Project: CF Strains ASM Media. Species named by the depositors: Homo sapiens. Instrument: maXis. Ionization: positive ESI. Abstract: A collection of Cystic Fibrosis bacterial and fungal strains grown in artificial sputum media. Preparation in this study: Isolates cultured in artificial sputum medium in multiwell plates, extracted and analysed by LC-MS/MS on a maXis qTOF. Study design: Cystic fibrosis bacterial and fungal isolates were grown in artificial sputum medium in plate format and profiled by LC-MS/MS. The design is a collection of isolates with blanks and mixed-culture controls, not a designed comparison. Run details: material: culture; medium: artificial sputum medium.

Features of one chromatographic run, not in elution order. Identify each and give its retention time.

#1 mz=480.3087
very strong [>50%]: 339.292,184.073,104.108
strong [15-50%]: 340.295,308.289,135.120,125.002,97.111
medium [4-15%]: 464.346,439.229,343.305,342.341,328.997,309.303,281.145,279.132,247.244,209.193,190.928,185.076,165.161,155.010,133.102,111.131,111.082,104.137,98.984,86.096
Composition C23H47NO7P+; not identified further. Class: Glycerophospholipids. Elutes at 6.9 min.
Annotated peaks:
339.292 C21H39O3+
247.244 C18H31+
184.073 C5H15NO4P+
155.010 C3H8O5P+
133.102 C10H13+
111.082 C7H11O+
104.108 C5H14NO+
98.984 H4O4P+
86.096 C5H12N+

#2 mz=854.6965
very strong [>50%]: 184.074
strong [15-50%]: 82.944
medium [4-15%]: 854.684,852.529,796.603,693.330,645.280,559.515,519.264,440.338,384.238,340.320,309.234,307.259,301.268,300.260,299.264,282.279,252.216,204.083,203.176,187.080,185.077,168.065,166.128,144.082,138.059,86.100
Lipid: PC O-42:3 (C50H96NO7P, [M+H]+). Sum composition; the individual chains are not resolved. Elutes at 8.2 min.
Annotated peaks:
340.320 C21H42NO2+
282.279 C18H36NO+
204.083 C15H10N+
184.074 C5H15NO4P+
168.065 C8H10NO3+
144.082 C10H10N+

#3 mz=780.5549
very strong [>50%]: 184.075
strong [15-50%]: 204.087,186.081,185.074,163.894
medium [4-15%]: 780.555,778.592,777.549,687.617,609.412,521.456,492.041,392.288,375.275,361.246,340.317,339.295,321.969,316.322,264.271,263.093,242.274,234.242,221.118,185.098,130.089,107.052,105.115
Lipid: PC 36:5 (C44H78NO8P, [M+H]+). Only the total of carbons and double bonds is known. Elutes at 8.8 min.
Annotated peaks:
780.555 precursor
521.456 C33H61O4+
316.322 C19H42NO2+
263.093 C14H15O5+
221.118 C13H17O3+
204.087 C8H14NO5+

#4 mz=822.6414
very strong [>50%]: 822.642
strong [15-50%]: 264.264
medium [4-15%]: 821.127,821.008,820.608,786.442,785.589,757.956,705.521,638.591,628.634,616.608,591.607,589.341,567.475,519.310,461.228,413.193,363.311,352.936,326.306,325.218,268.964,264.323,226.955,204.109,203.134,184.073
Lipid: PC O-40:5 (C48H88NO7P, [M+H]+). Only the total of carbons and double bonds is known. Elutes at 11.9 min.
Annotated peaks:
822.642 precursor
705.521 C42H74O6P+
628.634 C43H82NO+
591.607 C40H79O2+
326.306 C20H40NO2+
325.218 C22H29O2+
184.073 C5H15NO4P+

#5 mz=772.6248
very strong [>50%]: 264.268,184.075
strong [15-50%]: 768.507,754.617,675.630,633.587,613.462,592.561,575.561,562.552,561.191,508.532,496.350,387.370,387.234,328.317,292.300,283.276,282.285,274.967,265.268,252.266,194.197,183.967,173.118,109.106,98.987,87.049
ether phosphatidylcholine; PC O-36:2; C44H86NO7P; [M+H]+. Only the total of carbons and double bonds is known. Elutes at 8.8 min.
Annotated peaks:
754.617 C44H85NO6P+ (loss of H2O)
675.630 C44H83O4+ (loss of H4NO3P)
633.587 C41H77O4+
613.462 C35H66O6P+
292.300 C20H38N+
264.268 C18H34N+
173.118 C9H17O3+

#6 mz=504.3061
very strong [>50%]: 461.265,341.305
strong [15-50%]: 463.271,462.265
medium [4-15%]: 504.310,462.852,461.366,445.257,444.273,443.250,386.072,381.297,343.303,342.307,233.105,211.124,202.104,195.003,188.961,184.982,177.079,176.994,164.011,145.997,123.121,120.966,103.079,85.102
[M+Na]+ of C23H48NO7P. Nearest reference: LPE 18:0; the fit is partial. Compound class: lysophosphatidylethanolamine. Elutes at 7.4 min.
Annotated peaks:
504.310 precursor
461.265 C21H43NaO7P+ (loss of C2H5N)
443.250 C21H41NaO6P+ (loss of C2H7NO)
381.297 C21H42NaO4+
341.305 C21H41O3+
195.003 C3H9NaO6P+
145.997 C2H6NNaO3P+

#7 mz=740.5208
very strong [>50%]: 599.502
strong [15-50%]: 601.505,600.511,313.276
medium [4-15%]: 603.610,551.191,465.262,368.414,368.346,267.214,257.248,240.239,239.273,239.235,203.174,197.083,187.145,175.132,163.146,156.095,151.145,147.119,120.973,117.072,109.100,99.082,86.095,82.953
Composition C41H75NO8P+; not identified further. Class: Glycerophospholipids. Elutes at 10.0 min.
Annotated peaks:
600.511 C35H71NO4P+
599.502 C39H67O4+
465.262 C22H42O8P+
313.276 C19H37O3+
257.248 C16H33O2+
239.273 C17H35+
239.235 C16H31O+
175.132 C9H19O3+
99.082 C6H11O+

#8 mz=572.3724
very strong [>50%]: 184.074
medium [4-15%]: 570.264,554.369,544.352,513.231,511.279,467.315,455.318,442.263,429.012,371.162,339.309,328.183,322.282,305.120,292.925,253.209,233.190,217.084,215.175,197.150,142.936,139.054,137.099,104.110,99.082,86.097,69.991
Composition C30H55NO7P+; not identified further. Class: Glycerophospholipids. Elutes at 7.0 min.
Annotated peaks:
455.318 C29H43O4+
371.162 C18H28O6P+
233.190 C16H25O+
217.084 C6H18O6P+
184.074 C5H15NO4P+
139.054 C11H7+
99.082 C6H11O+
86.097 C5H12N+
